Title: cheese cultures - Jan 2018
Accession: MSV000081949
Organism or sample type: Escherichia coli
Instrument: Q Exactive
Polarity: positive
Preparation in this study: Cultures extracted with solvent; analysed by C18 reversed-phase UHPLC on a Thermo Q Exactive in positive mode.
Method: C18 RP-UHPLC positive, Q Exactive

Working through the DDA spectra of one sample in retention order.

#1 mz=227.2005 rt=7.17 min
{"moz": [55.0548, 57.0340, 57.0704, 67.0546, 69.0701, 70.0653, 71.0858, 81.0700, 83.0856, 86.0601, 86.0965, 93.0700, 95.0856, 97.0646, 97.1012, 100.0755, 107.0856, 109.1012, 111.0802, 111.1167, 121.1011, 125.0959, 135.1166, 149.1330, 153.1270, 163.9635, 191.1793, 209.1901], "height": [31, 10, 49, 26, 100, 23, 13, 35, 68, 11, 15, 25, 70, 24, 62, 9, 33, 38, 24, 38, 37, 26, 59, 15, 10, 9, 53, 38], "ion": ["C4H7+", "C3H5O+", "C4H9+", "C5H7+", "C5H9+", "", "C5H11+", "C6H9+", "C6H11+", "", "", "C7H9+", "C7H11+", "C6H9O+", "C7H13+", "", "C8H11+", "C8H13+", "C7H11O+", "C8H15+", "C9H13+", "C8H13O+", "", "C11H17+ (C3H10O2 lost)", "C10H17O+ (C4H10O lost)", "", "C14H23+ (2 H2O lost)", "C14H25O+ (H2O lost)"]}
Result: FA 14:1, C14H26O2, [M+H]+ (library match). (fatty acid)

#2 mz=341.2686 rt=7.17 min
{"moz": [55.0547, 57.0339, 57.0704, 67.0546, 69.0701, 71.0858, 81.0700, 83.0856, 95.0854, 97.1013, 99.0804, 107.0855, 109.1011, 111.1169, 113.0961, 121.1010, 123.1168, 135.1167, 149.1328, 161.1321, 205.1166, 231.2099, 280.2631, 281.2666, 285.2418, 322.2736, 323.2771, 341.2683], "height": [26, 37, 50, 36, 82, 65, 79, 100, 97, 86, 49, 22, 63, 36, 21, 34, 35, 30, 34, 25, 21, 21, 88, 33, 32, 63, 26, 67], "ion": ["C4H7+", "C3H5O+", "C4H9+", "C5H7+", "C5H9+", "C5H11+", "C6H9+", "C6H11+", "C7H11+", "C7H13+", "C6H11O+", "C8H11+", "C8H13+", "C8H15+", "C7H13O+", "C9H13+", "C9H15+", "C10H15+", "C11H17+", "C12H17+", "", "C17H27+", "", "", "C17H33O3+ (C3H4O lost)", "", "", "C20H37O4+ precursor"]}
Result: The ion is C20H37O4+.

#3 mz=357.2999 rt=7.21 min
{"moz": [55.0547, 57.0340, 57.0703, 67.0546, 69.0701, 71.0858, 81.0700, 83.0856, 85.1013, 93.0699, 95.0855, 97.0648, 97.1012, 107.0855, 109.1012, 111.0807, 111.1169, 121.1011, 123.1169, 135.1167, 149.1326, 163.1481, 247.2421, 265.2522, 315.1917, 317.2065, 339.2895, 357.3002], "height": [35, 44, 63, 34, 86, 38, 78, 96, 23, 30, 98, 24, 74, 32, 59, 13, 25, 63, 22, 58, 35, 17, 44, 100, 17, 48, 93, 56], "ion": ["C4H7+", "C3H5O+", "C4H9+", "C5H7+", "C5H9+", "C5H11+", "C6H9+", "C6H11+", "C6H13+", "C7H9+", "C7H11+", "C6H9O+", "C7H13+", "C8H11+", "C8H13+", "C7H11O+", "C8H15+", "C9H13+", "C9H15+", "C10H15+", "C11H17+", "C12H19+", "C18H31+", "C18H33O+ (C3H8O3 lost)", "", "", "C21H39O3+ (H2O lost)", "C21H41O4+ precursor"]}
Result: [M+H]+ of MG 18:1, C21H40O4; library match, given at the level the spectrum supports. Class: monoacylglycerol.

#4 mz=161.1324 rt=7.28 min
{"moz": [67.0544, 69.0700, 78.9306, 79.0543, 81.0700, 91.0542, 93.0699, 95.0856, 100.0758, 105.0699, 119.0856, 119.9571, 120.0807, 120.0888, 133.1012, 134.1042, 137.9676, 161.1325], "height": [4, 3, 2, 6, 9, 19, 7, 5, 3, 35, 48, 11, 4, 2, 40, 3, 3, 100], "ion": ["C5H7+ (C7H10 lost)", "C5H9+ (C7H8 lost)", "", "C6H7+ (C6H10 lost)", "C6H9+ (C6H8 lost)", "C7H7+ (C5H10 lost)", "C7H9+ (C5H8 lost)", "C7H11+ (C5H6 lost)", "", "C8H9+ (C4H8 lost)", "C9H11+ (C3H6 lost)", "", "", "", "C10H13+ (C2H4 lost)", "", "", "C12H17+ precursor"]}
Result: The ion is C12H17+.

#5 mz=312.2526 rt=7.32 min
{"moz": [55.0546, 57.0704, 60.0448, 67.0546, 69.0703, 71.0857, 81.0701, 83.0857, 93.0697, 95.0855, 97.1011, 107.0855, 109.1014, 111.1167, 114.1279, 121.1010, 123.1167, 133.1008, 135.1169, 137.0961, 147.1168, 161.1321, 217.1948, 235.2047, 252.2319, 270.2424, 294.2414, 312.2526], "height": [4, 7, 26, 6, 15, 4, 15, 13, 4, 14, 11, 5, 10, 6, 9, 7, 5, 6, 9, 4, 4, 5, 6, 10, 15, 25, 7, 100], "ion": ["C4H7+", "C4H9+", "C2H6NO+", "C5H7+", "C5H9+", "C5H11+", "C6H9+", "C6H11+", "C7H9+", "C7H11+", "C7H13+", "C8H11+", "C8H13+", "C8H15+", "C7H16N+", "C9H13+", "C9H15+", "C10H13+", "C10H15+", "C9H13O+", "C11H15+", "C12H17+", "C16H25+ (C2H9NO3 lost)", "", "C16H30NO+ (C2H4O2 lost)", "C16H32NO2+ (C2H2O lost)", "", "C18H34NO3+ precursor"]}
Result: The ion is C18H34NO3+.

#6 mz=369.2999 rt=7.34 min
{"moz": [55.0547, 57.0703, 67.0546, 69.0701, 79.0544, 81.0701, 83.0856, 93.0700, 95.0856, 97.1011, 107.0855, 109.1012, 111.1169, 119.0860, 121.1012, 123.1169, 133.1010, 135.1168, 137.1324, 147.1166, 149.1327, 161.1331, 163.1482, 175.1480, 177.1628, 259.2415, 277.2529, 351.2894], "height": [20, 21, 46, 45, 19, 100, 46, 32, 96, 40, 33, 75, 18, 21, 54, 30, 35, 44, 22, 21, 23, 26, 24, 26, 21, 61, 60, 51], "ion": ["C4H7+", "C4H9+", "C5H7+", "C5H9+", "C6H7+", "C6H9+", "C6H11+", "C7H9+", "C7H11+", "C7H13+", "C8H11+", "C8H13+", "C8H15+", "C9H11+", "C9H13+", "C9H15+", "C10H13+", "C10H15+", "C10H17+", "C11H15+", "C11H17+", "C12H17+", "C12H19+", "C13H19+", "", "C19H31+", "C19H33O+ (C3H8O3 lost)", "C22H39O3+ (H2O lost)"]}
Result: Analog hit: MG 18:1 | [M+H]+ | delta +12.0000 | +C. Likely C22H40O4, observed as [M+H]+. The scaffold is a hypothesis.

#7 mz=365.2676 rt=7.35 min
{"moz": [57.0704, 67.0545, 69.0702, 81.0699, 85.0648, 93.0699, 95.0855, 97.0647, 107.0854, 109.0645, 109.1008, 119.0857, 123.0805, 133.1010, 135.0802, 135.1167, 145.1011, 153.1270, 161.0959, 165.1277, 177.1271, 179.1432, 263.1993, 273.1845, 325.1464, 343.1591, 347.2576, 365.2693], "height": [13, 7, 10, 15, 8, 12, 11, 8, 4, 12, 7, 4, 21, 4, 15, 16, 4, 4, 5, 4, 9, 16, 7, 27, 4, 16, 36, 100], "ion": ["C4H9+", "C5H7+", "C5H9+", "C6H9+", "C5H9O+", "C7H9+", "C7H11+", "C6H9O+", "C8H11+", "C7H9O+", "C8H13+", "C9H11+", "C8H11O+", "C10H13+", "C9H11O+", "C10H15+", "C11H13+", "C10H17O+", "C11H13O+", "C11H17O+", "C12H17O+", "C12H19O+", "", "", "", "", "C22H35O3+ (H2O lost)", "C22H37O4+ precursor"]}
Result: The ion is C22H37O4+.

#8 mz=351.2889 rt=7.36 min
{"moz": [55.0547, 57.0340, 67.0546, 69.0702, 79.0544, 81.0700, 83.0857, 91.0542, 93.0699, 95.0855, 97.0647, 97.1012, 105.0695, 107.0856, 109.1012, 111.1168, 119.0855, 121.1012, 123.1168, 133.1011, 135.1166, 137.1321, 147.1171, 149.1327, 161.1324, 259.2417, 277.2522, 351.2908], "height": [15, 14, 44, 32, 7, 62, 24, 5, 14, 70, 5, 18, 6, 13, 42, 7, 7, 19, 17, 10, 10, 7, 7, 5, 6, 8, 15, 100], "ion": ["C4H7+", "C3H5O+", "C5H7+", "C5H9+", "C6H7+", "C6H9+", "C6H11+", "C7H7+", "C7H9+", "C7H11+", "C6H9O+", "C7H13+", "C8H9+", "C8H11+", "C8H13+", "C8H15+", "C9H11+", "C9H13+", "C9H15+", "C10H13+", "C10H15+", "C10H17+", "C11H15+", "C11H17+", "C12H17+", "C19H31+ (C3H8O3 lost)", "C19H33O+ (C3H6O2 lost)", "C22H39O3+ precursor"]}
Result: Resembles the [M+H-H2O]+ spectrum of MG 18:1 (m/z 339.2894); the precursor differs by +C. Ion formula C22H39O3+. The formula is firmer than the structure. May be an in-source fragment of 6.

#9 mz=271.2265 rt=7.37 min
{"moz": [55.0547, 57.0340, 57.0704, 67.0546, 69.0702, 71.0858, 81.0700, 83.0856, 85.1013, 89.0597, 95.0855, 97.1012, 99.0805, 103.0753, 109.1012, 111.1169, 121.1015, 123.1169, 127.1114, 135.1167, 137.1326, 197.1898, 215.2006, 217.1947, 271.2264], "height": [8, 24, 63, 12, 12, 49, 23, 17, 26, 6, 38, 17, 4, 7, 26, 4, 3, 12, 3, 3, 4, 8, 11, 3, 100], "ion": ["C4H7+", "C3H5O+", "C4H9+", "C5H7+", "C5H9+", "C5H11+", "C6H9+", "C6H11+", "C6H13+", "", "C7H11+", "C7H13+", "C6H11O+", "C5H11O2+", "C8H13+", "C8H15+", "C9H13+", "C9H15+", "C8H15O+", "C10H15+", "C10H17+", "C13H25O+ (C3H6O2 lost)", "C13H27O2+ (C3H4O lost)", "C16H25+ (3 H2O lost)", "C16H31O3+ precursor"]}
Result: The ion is C16H31O3+. Class: Glycerolipids.

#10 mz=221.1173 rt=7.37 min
{"moz": [55.0547, 56.9652, 57.0704, 67.0546, 69.0703, 79.0544, 81.0700, 83.0855, 93.0697, 95.0855, 105.0699, 107.0856, 109.1012, 119.0854, 121.1010, 123.1167, 133.1015, 135.1167, 136.1203, 137.1323, 147.1165, 151.1480, 156.9691, 161.1324, 165.0545, 179.1431, 203.1792, 221.1192], "height": [10, 9, 10, 47, 16, 18, 88, 15, 18, 100, 9, 21, 66, 15, 17, 43, 13, 15, 10, 20, 16, 11, 12, 17, 12, 20, 40, 13], "ion": ["C4H7+", "", "C4H9+", "C5H7+", "C5H9+", "C6H7+", "C6H9+", "C6H11+", "C7H9+", "C7H11+", "C8H9+", "C8H11+", "C8H13+", "C9H11+", "C9H13+", "C9H15+ (C4H2O3 lost)", "C10H13+ (C3H4O3 lost)", "C10H15+ (C3H2O3 lost)", "", "C10H17+ (C3O3 lost)", "C11H15+ (C2H2O3 lost)", "", "", "", "C9H9O3+ (C4H8 lost)", "", "", "C13H17O3+ precursor"]}
Result: The ion is C13H17O3+.

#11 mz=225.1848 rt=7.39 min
{"moz": [55.0548, 57.0340, 57.0704, 67.0545, 69.0702, 71.0858, 81.0700, 83.0857, 85.1014, 95.0856, 97.1012, 99.0804, 105.0335, 109.1014, 113.0961, 123.1168, 127.1115, 131.0019, 147.0441, 147.1171, 149.0122, 149.1325, 161.9699, 165.1639, 173.1009, 189.1641, 207.1745, 207.2108], "height": [27, 17, 100, 29, 62, 92, 80, 61, 31, 100, 59, 66, 91, 88, 20, 55, 29, 30, 26, 18, 87, 22, 22, 18, 22, 40, 23, 18], "ion": ["C4H7+", "C3H5O+", "C4H9+", "C5H7+", "C5H9+", "C5H11+", "C6H9+", "C6H11+", "C6H13+", "C7H11+", "C7H13+", "C6H11O+", "", "C8H13+", "C7H13O+", "C9H15+", "C8H15O+ (C6H10O lost)", "", "", "C11H15+ (C3H10O2 lost)", "", "C11H17+ (C3H8O2 lost)", "", "C12H21+ (C2H4O2 lost)", "", "C14H21+ (2 H2O lost)", "C14H23O+ (H2O lost)", ""]}
Result: The ion is C14H25O2+.

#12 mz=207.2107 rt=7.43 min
{"moz": [55.0547, 57.0703, 67.0546, 69.0702, 81.0700, 83.0856, 84.9598, 93.0700, 95.0855, 97.1011, 102.9702, 109.1012, 115.9640, 120.9808, 123.1168, 125.9861, 133.1011, 133.9746, 137.1322, 143.9968, 147.1171, 151.1482, 156.9908, 165.9907, 167.0128, 184.0014, 189.1637, 207.2106], "height": [14, 5, 53, 39, 75, 17, 86, 5, 100, 9, 13, 54, 81, 4, 23, 18, 5, 25, 8, 32, 5, 5, 7, 6, 4, 10, 11, 7], "ion": ["C4H7+", "C4H9+", "C5H7+", "C5H9+", "C6H9+", "C6H11+", "", "C7H9+", "C7H11+", "C7H13+", "", "C8H13+ (C7H14 lost)", "", "", "C9H15+ (C6H12 lost)", "", "", "", "C10H17+ (C5H10 lost)", "", "", "C11H19+ (C4H8 lost)", "", "", "", "", "", "C15H27+ precursor"]}
Result: The ion is C15H27+. Another ion of the same compound would help confirm this.

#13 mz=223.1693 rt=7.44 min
{"moz": [67.0546, 79.0544, 81.0701, 91.0543, 93.0699, 95.0855, 105.0701, 107.0855, 109.1011, 121.0647, 121.1010, 123.1170, 131.0856, 135.0804, 139.0753, 141.9583, 149.0962, 153.0908, 155.9745, 159.9693, 161.1324, 163.1481, 167.1069, 177.1636, 187.1479, 200.9715, 205.1587, 223.1695], "height": [22, 36, 41, 14, 100, 42, 11, 60, 25, 54, 36, 11, 13, 46, 16, 12, 22, 20, 12, 13, 16, 89, 10, 11, 23, 14, 34, 37], "ion": ["C5H7+", "C6H7+", "C6H9+", "C7H7+", "C7H9+", "C7H11+", "C8H9+", "C8H11+", "C8H13+", "C8H9O+", "C9H13+", "C9H15+", "", "C9H11O+ (C5H12O lost)", "C8H11O2+ (C6H12 lost)", "", "C10H13O+ (C4H10O lost)", "C9H13O2+ (C5H10 lost)", "", "", "C12H17+ (C2H6O2 lost)", "C12H19+ (C2H4O2 lost)", "C10H15O2+ (C4H8 lost)", "C13H21+ (CH2O2 lost)", "C14H19+ (2 H2O lost)", "", "C14H21O+ (H2O lost)", "C14H23O2+ precursor"]}
Result: The ion is C14H23O2+.

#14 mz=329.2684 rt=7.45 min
{"moz": [57.0340, 61.0288, 117.0546], "height": [58, 13, 100], "ion": ["C3H5O+", "C2H5O2+", "C5H9O3+"]}
Result: Likely formula C19H36O4 ([M+H]+, ion C19H37O4+).

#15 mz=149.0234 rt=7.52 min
{"moz": [65.0390, 67.0545, 79.0545, 81.0700, 93.0335, 93.0700, 98.0362, 104.0527, 107.0602, 107.0855, 111.0443, 121.0284, 121.1012, 122.0318, 133.0318, 149.0235], "height": [4, 1, 2, 3, 2, 5, 1, 1, 1, 5, 1, 22, 3, 1, 1, 100], "ion": ["C5H5+ (C3O3 lost)", "", "", "", "C6H5O+ (C2O2 lost)", "", "", "", "", "", "", "C7H5O2+ (CO lost)", "", "", "", "C8H5O3+ precursor"]}
Result: The ion is C8H5O3+.

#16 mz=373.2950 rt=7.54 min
{"moz": [55.0547, 57.0704, 67.0546, 69.0703, 71.0858, 81.0701, 83.0857, 85.1013, 93.0700, 95.0856, 97.1012, 107.0855, 109.1013, 111.1168, 121.1015, 123.1171, 133.1006, 135.1167, 137.1326, 141.1276, 155.1433, 161.1327, 245.2265, 253.2525, 263.2362, 281.2483, 299.2571, 355.2849], "height": [18, 50, 37, 37, 74, 89, 52, 34, 15, 82, 54, 13, 41, 24, 22, 27, 20, 13, 14, 26, 44, 14, 31, 15, 20, 13, 24, 100], "ion": ["C4H7+", "C4H9+", "C5H7+", "C5H9+", "C5H11+", "C6H9+", "C6H11+", "C6H13+", "C7H9+", "C7H11+", "C7H13+", "C8H11+", "C8H13+", "C8H15+", "C9H13+", "C9H15+", "C10H13+", "C10H15+", "C10H17+", "C9H17O+", "C10H19O+", "C12H17+", "C18H29+", "C17H33O+", "C18H31O+", "C18H33O2+ (C3H8O3 lost)", "C18H35O3+ (C3H6O2 lost)", "C21H39O4+ (H2O lost)"]}
Result: Lipid MG 18:1;O (C21H40O5, [M+H]+); chains and positions are not fixed.

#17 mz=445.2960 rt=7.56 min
{"moz": [123.0441, 321.2424, 323.2579, 445.2952], "height": [100, 6, 35, 17], "ion": ["C7H7O2+", "C20H33O3+", "C20H35O3+", "C27H41O5+ precursor"]}
Result: Best formula C27H40O5 as [M+H]+; not identified further.

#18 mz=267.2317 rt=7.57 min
{"moz": [55.0547, 57.0340, 57.0703, 67.0545, 69.0702, 71.0494, 71.0859, 81.0701, 83.0857, 85.0649, 85.1014, 93.0698, 95.0855, 97.1012, 99.0804, 105.0697, 107.0854, 109.1011, 121.1013, 123.1169, 133.1013, 135.1168, 136.0617, 149.1328, 161.1326, 231.2102, 249.1851, 267.2321], "height": [19, 34, 28, 41, 56, 20, 41, 68, 49, 20, 19, 31, 100, 47, 39, 15, 21, 51, 24, 19, 20, 19, 56, 18, 20, 19, 19, 21], "ion": ["C4H7+", "C3H5O+", "C4H9+", "C5H7+", "C5H9+", "C4H7O+", "C5H11+", "C6H9+", "C6H11+", "C5H9O+", "C6H13+", "C7H9+", "C7H11+", "C7H13+", "C6H11O+", "C8H9+", "C8H11+", "C8H13+", "C9H13+", "C9H15+", "C10H13+", "C10H15+", "", "C11H17+", "", "C17H27+ (2 H2O lost)", "", "C17H31O2+ precursor"]}
Result: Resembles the [M+H]+ spectrum of FA 18:1 (m/z 283.2632); the precursor differs by -CH4. So [M+H]+ of C17H30O2. The link is tentative.

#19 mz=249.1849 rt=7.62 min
{"moz": [55.0547, 57.0704, 67.0546, 69.0701, 79.0544, 81.0700, 83.0857, 91.0542, 93.0700, 95.0856, 105.0701, 107.0855, 109.1013, 119.0856, 121.1012, 123.0804, 131.0857, 133.1012, 135.1168, 137.0961, 147.1169, 149.0963, 149.1323, 151.1119, 213.1639, 231.1749, 231.2108, 249.1850], "height": [8, 8, 26, 11, 23, 33, 11, 17, 53, 35, 10, 32, 17, 20, 82, 7, 11, 22, 37, 18, 15, 8, 10, 12, 11, 17, 13, 100], "ion": ["C4H7+", "C4H9+", "C5H7+", "C5H9+", "C6H7+", "C6H9+", "C6H11+", "C7H7+", "C7H9+", "C7H11+", "C8H9+", "C8H11+", "C8H13+", "C9H11+", "C9H13+", "", "C10H11+", "C10H13+", "C10H15+", "C9H13O+", "C11H15+", "C10H13O+", "C11H17+", "", "C16H21+ (2 H2O lost)", "C16H23O+ (H2O lost)", "", "C16H25O2+ precursor"]}
Result: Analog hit: FA 18:3;O | [M+H-H2O]+ | delta -28.0313 | -C2H4. Ion formula C16H25O2+. The formula is firmer than the structure. Co-elutes with 18, which gives this ion as a fragment: possibly formed in the source.

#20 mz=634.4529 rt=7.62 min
{"moz": [57.0704, 71.0858, 85.1014, 87.0441, 89.0598, 121.0649, 131.0703, 133.0859, 147.0803, 149.0961, 165.0913, 177.1122, 247.2054, 291.2319, 335.1890, 353.2008], "height": [17, 36, 21, 19, 100, 18, 6, 61, 7, 5, 9, 14, 20, 23, 30, 17], "ion": ["C4H9+", "C5H11+", "C6H13+", "C4H7O2+", "C4H9O2+", "C8H9O+", "C6H11O3+", "C6H13O3+", "C10H11O+", "C10H13O+", "C10H13O2+", "C8H17O4+", "C17H27O+", "C19H31O2+", "C22H25NO2+•", ""]}
Result: The ion is C33H64NO10+.

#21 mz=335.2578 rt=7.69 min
{"moz": [55.0547, 57.0340, 57.0703, 67.0546, 69.0703, 71.0858, 79.0543, 81.0701, 83.0857, 93.0700, 95.0856, 107.0855, 109.1013, 119.0853, 121.1013, 123.1169, 131.0854, 133.1014, 135.1168, 145.1012, 147.1167, 149.1325, 161.1324, 207.0711, 209.1383, 243.2103, 261.2210, 335.2575], "height": [8, 17, 13, 44, 11, 11, 17, 53, 8, 25, 59, 17, 29, 8, 23, 14, 10, 11, 16, 9, 10, 11, 10, 10, 12, 14, 13, 100], "ion": ["C4H7+", "C3H5O+", "C4H9+", "C5H7+", "C5H9+", "C5H11+", "C6H7+", "C6H9+", "C6H11+", "C7H9+", "C7H11+", "C8H11+", "C8H13+", "C9H11+", "C9H13+", "C9H15+", "C10H11+", "C10H13+", "C10H15+", "C11H13+", "C11H15+", "C11H17+", "C12H17+", "", "", "C18H27+ (C3H8O3 lost)", "C18H29O+ (C3H6O2 lost)", "C21H35O3+ precursor"]}
Result: The ion is C21H35O3+.

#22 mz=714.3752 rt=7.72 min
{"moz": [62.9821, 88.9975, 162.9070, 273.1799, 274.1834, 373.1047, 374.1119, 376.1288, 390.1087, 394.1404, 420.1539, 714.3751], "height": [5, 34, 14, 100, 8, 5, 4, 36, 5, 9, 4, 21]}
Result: No confident match or formula.
